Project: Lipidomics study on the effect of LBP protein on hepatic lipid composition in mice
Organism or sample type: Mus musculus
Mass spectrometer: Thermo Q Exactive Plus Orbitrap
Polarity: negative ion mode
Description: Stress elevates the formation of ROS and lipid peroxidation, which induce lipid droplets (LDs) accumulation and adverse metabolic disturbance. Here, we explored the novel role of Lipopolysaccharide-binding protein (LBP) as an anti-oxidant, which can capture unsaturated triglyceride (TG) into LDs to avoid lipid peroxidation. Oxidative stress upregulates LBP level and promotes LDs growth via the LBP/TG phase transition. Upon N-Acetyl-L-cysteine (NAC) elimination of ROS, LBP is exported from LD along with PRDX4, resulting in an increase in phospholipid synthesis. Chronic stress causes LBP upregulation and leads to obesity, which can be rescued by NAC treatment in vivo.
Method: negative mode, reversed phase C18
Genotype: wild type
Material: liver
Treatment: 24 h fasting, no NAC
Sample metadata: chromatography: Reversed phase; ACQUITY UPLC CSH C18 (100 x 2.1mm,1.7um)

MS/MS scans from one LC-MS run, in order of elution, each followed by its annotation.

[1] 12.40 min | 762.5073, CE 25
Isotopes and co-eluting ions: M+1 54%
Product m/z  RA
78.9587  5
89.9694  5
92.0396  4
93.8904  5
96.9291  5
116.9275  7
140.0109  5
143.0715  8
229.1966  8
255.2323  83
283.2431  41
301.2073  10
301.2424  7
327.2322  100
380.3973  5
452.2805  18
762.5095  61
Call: Fragments are those of a phosphatidylethanolamine. Mass fits PE 16:0_22:6, C43H74NO8P, as [M-H]-.
Annotated peaks: 762.5095 precursor; 452.2805 C28H38NO4-; 327.2322 C22H31O2-; 283.2431 C21H31-; 255.2323 C16H31O2-; 229.1966 C17H25-; 143.0715 C7H11O3-; 140.0109 C2H7NO4P-; 78.9587 O3P-

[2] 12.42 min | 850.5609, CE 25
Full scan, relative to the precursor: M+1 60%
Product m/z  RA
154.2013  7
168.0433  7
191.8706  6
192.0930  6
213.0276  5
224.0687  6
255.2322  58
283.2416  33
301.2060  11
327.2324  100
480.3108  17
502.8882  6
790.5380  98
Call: PC 16:0_22:6, C46H80NO8P, [M+HCOO]-; phosphatidylcholine by its class-specific fragments. Chain lengths come from the fragments; sn-positions and double-bond positions are open.
Annotated peaks: 790.5380 C45H77NO8P- (C2H4O2 lost); 480.3108 C30H42NO4-; 327.2324 C22H31O2-; 255.2322 C16H31O2-; 224.0687 C7H15NO5P-; 168.0433 C4H11NO4P-

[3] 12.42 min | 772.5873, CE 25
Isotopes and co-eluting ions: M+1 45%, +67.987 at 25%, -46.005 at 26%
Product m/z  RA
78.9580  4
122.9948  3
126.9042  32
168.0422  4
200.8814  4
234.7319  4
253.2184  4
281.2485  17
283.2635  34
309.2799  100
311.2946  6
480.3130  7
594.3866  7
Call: Composition C43H83NO8P-; not identified further. Estimated probability 1.00.
Annotated peaks: 311.2946 C20H39O2-; 309.2799 C20H37O2-; 283.2635 C18H35O2-; 281.2485 C18H33O2-; 168.0422 C4H11NO4P-

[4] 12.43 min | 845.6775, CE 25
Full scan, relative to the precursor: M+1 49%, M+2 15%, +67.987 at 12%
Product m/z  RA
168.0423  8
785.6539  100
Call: C47H94N2O8P-; most likely C46H93N2O6P as [M+HCOO]-. No structure assigned. Estimated probability 0.91.
Annotated peaks: 785.6539 C45H90N2O6P- (C2H4O2 lost); 168.0423 C4H11NO4P-

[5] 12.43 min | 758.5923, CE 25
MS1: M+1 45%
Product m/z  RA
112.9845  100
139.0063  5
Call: Composition C44H81NNaO7-; not identified further. Another ion of the same compound would help confirm this. Estimated probability 0.98.
Annotated peaks: 112.9845 C2H2NaO4-

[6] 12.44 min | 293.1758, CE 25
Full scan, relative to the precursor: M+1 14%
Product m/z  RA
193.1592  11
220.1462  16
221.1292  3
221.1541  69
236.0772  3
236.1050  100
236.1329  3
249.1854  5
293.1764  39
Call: Composition C17H25O4-; not identified further. Estimated probability 1.00.
Annotated peaks: 293.1764 precursor; 249.1854 C16H25O2- (CO2 lost); 236.1050 C13H16O4-•; 221.1541 C14H21O2- (C3H4O2 lost); 220.1462 C14H20O2-•; 193.1592 C13H21O- (C4H4O3 lost)

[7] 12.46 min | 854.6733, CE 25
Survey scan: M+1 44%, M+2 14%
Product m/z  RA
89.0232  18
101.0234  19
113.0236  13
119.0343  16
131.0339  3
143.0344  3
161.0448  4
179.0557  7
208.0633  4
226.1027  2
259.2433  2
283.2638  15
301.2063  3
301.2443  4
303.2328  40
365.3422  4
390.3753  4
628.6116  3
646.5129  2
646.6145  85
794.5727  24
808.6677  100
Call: Composition C49H92NO10-; not identified further. Estimated probability 1.00.
Annotated peaks: 808.6677 C48H90NO8- (CH2O2 lost); 646.6145 C42H80NO3-; 365.3422 C24H45O2-; 303.2328 C20H31O2-; 283.2638 C18H35O2-; 179.0557 C6H11O6-; 119.0343 C4H7O4-; 113.0236 C5H5O3-; 101.0234 C4H5O3-

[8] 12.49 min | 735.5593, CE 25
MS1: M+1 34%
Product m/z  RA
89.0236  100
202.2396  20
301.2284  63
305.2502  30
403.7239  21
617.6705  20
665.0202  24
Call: Unassigned.

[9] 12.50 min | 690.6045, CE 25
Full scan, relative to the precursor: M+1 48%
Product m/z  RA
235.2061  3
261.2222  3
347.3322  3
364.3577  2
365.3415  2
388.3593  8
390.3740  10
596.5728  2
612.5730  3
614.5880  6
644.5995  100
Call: Composition C43H80NO5-; not identified further. Estimated probability 1.00.
Annotated peaks: 644.5995 C42H78NO3- (CH2O2 lost); 614.5880 C41H76NO2- (C2H4O3 lost); 390.3740 C26H48NO-

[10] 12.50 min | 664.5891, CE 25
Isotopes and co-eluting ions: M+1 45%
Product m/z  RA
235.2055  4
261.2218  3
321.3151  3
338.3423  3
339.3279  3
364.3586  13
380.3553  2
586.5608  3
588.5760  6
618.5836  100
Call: Composition C41H78NO5-; not identified further. Estimated probability 1.00.
Annotated peaks: 618.5836 C40H76NO3- (CH2O2 lost); 364.3586 C24H46NO-

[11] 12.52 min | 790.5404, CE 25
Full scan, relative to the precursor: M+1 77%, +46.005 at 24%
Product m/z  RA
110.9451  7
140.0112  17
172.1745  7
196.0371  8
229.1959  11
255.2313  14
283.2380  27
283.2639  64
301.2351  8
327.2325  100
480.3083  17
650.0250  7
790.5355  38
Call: Lipid: PE 18:0_22:6 (C45H78NO8P, [M-H]-).
Annotated peaks: 790.5355 precursor; 480.3083 C23H47NO7P-; 327.2325 C22H31O2-; 283.2639 C18H35O2-; 229.1959 C17H25-; 196.0371 C5H11NO5P-; 140.0112 C2H7NO4P-

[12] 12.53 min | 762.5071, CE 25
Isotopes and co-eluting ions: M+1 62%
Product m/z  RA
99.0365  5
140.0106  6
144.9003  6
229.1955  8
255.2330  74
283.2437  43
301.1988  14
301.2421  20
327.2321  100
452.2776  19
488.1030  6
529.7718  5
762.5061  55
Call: PE 16:0_22:6, C43H74NO8P, [M-H]-; phosphatidylethanolamine by its class-specific fragments.
Annotated peaks: 762.5061 precursor; 452.2776 C21H43NO7P-; 327.2321 C22H31O2-; 283.2437 C21H31-; 255.2330 C16H31O2-; 229.1955 C17H25-

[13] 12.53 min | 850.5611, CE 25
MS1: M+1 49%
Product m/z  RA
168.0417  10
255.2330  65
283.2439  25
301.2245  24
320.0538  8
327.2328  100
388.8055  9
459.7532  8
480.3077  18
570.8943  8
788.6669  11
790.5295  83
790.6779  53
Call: C47H81NO10P-; most likely C46H80NO8P as [M+HCOO]-. No structure assigned. Likely class: Glycerophospholipids. Estimated probability 0.91.
Annotated peaks: 480.3077 C23H47NO7P-; 327.2328 C22H31O2-; 320.0538 C11H15NO8P-; 255.2330 C16H31O2-

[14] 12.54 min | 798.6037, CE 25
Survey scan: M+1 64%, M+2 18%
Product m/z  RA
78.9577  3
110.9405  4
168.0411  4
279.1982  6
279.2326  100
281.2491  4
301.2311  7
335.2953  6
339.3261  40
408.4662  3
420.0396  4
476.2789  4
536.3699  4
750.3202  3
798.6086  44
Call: C45H85NO8P-; most likely C45H86NO8P as [M-H]-. No structure assigned. Estimated probability 0.96.
Annotated peaks: 798.6086 precursor; 339.3261 C22H43O2-; 335.2953 C22H39O2-; 279.2326 C18H31O2-

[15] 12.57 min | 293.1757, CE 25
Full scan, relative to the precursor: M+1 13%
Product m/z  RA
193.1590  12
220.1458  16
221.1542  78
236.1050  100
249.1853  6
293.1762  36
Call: C17H25O4-; most likely C17H26O4 as [M-H]-. No structure assigned. Estimated probability 0.98.
Chance of each structure for C17H26O4 [M-H]-: CC(C)(C)C1=CC(O)(CCC(=O)O)C=C(C(C)(C)C)C1=O: 36%; CCOC(=O)C1=CC(O)(C(C)(C)C)C(=O)C(C(C)(C)C)=C1: 4%; (3,5-ditert-butyl-4-hydroxyphenyl) 3-hydroxypropanoate, CC(C)(C)c1cc(OC(=O)CCO)cc(C(C)(C)C)c1O: 4%; not listed: 56%
Annotated peaks: 293.1762 precursor; 249.1853 C16H25O2- (CO2 lost); 236.1050 C13H16O4-•; 221.1542 C14H21O2- (C3H4O2 lost); 220.1458 C14H20O2-•; 193.1590 C13H21O- (C4H4O3 lost)

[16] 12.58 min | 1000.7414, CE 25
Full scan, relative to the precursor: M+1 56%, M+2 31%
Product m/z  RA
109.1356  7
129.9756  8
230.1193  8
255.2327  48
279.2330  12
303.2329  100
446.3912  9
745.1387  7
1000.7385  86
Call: No confident match or formula.

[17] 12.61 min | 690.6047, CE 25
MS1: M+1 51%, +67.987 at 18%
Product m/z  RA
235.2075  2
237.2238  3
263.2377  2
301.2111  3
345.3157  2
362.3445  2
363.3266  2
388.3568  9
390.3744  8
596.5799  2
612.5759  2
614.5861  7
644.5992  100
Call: Composition C43H80NO5-; not identified further. Estimated probability 1.00.
Annotated peaks: 644.5992 C42H78NO3- (CH2O2 lost); 614.5861 C41H76NO2- (C2H4O3 lost); 390.3744 C26H48NO-

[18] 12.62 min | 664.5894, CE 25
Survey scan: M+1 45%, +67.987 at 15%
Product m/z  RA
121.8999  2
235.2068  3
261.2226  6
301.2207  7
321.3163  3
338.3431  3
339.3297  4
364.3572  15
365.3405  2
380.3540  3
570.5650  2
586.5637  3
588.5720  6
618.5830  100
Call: Composition C41H78NO5-; not identified further. Likely class: Fatty Acyls. Estimated probability 1.00.
Annotated peaks: 618.5830 C40H76NO3- (CH2O2 lost); 588.5720 C39H74NO2- (C2H4O3 lost); 364.3572 C24H46NO-; 261.2226 C18H29O-

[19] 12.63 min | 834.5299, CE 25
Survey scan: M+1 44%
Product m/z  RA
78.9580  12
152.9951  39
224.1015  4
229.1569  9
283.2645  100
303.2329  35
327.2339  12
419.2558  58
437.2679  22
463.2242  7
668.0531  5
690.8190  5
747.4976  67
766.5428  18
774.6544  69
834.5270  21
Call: Lipid: PS 18:0_22:6 (C46H78NO10P, [M-H]-).
Annotated peaks: 834.5270 precursor; 747.4976 C43H72O8P- (C3H5NO2 lost); 463.2242 C25H36O6P-; 437.2679 C21H42O7P-; 419.2558 C21H40O6P-; 303.2329 C20H31O2-; 283.2645 C18H35O2-; 152.9951 C3H6O5P-; 78.9580 O3P-

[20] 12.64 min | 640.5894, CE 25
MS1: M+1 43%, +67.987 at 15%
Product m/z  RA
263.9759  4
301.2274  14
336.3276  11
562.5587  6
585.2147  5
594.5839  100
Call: Composition C39H78NO5-; not identified further. Estimated probability 1.00.
Annotated peaks: 594.5839 C38H76NO3- (CH2O2 lost); 336.3276 C22H42NO-

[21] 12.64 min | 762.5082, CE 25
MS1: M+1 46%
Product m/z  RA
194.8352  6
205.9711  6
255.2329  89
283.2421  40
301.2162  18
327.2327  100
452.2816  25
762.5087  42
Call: C43H73NO8P-; most likely C43H74NO8P as [M-H]-. No structure assigned. Estimated probability 0.99.
Annotated peaks: 762.5087 precursor; 452.2816 C28H38NO4-; 327.2327 C22H31O2-; 301.2162 C20H29O2-; 283.2421 C21H31-; 255.2329 C16H31O2-

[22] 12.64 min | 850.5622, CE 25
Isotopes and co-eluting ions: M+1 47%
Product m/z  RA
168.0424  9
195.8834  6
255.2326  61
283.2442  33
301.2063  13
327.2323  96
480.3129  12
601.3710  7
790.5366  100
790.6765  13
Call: PC 16:0_22:6, C46H80NO8P, [M+HCOO]-; phosphatidylcholine by its class-specific fragments.
Annotated peaks: 790.5366 C45H77NO8P- (C2H4O2 lost); 480.3129 C30H42NO4-; 327.2323 C22H31O2-; 255.2326 C16H31O2-; 168.0424 C4H11NO4P-

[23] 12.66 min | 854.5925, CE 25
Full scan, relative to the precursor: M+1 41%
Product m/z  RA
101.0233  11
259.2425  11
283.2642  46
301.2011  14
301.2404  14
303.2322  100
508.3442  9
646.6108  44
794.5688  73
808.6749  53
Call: Lipid: PC 18:0_20:4 (C46H84NO8P, [M+HCOO]-).
Annotated peaks: 794.5688 C45H81NO8P- (C2H4O2 lost); 303.2322 C20H31O2-; 301.2404 C20H31NO-•; 301.2011 C16H29O5-; 283.2642 C18H35O2-; 259.2425 C19H31-

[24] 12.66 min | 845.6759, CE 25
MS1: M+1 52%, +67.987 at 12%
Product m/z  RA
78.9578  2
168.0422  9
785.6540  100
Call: C47H94N2O8P-; most likely C46H93N2O6P as [M+HCOO]-. No structure assigned. Estimated probability 0.91.
Annotated peaks: 785.6540 C45H90N2O6P- (C2H4O2 lost); 168.0422 C4H11NO4P-

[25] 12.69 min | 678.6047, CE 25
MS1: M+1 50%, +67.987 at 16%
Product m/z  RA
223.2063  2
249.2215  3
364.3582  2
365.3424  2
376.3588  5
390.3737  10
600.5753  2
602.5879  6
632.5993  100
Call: Composition C42H80NO5-; not identified further. Likely class: Sphingolipids. Estimated probability 1.00.
Annotated peaks: 632.5993 C41H78NO3- (CH2O2 lost); 602.5879 C40H76NO2- (C2H4O3 lost); 390.3737 C26H48NO-; 376.3588 C25H46NO-
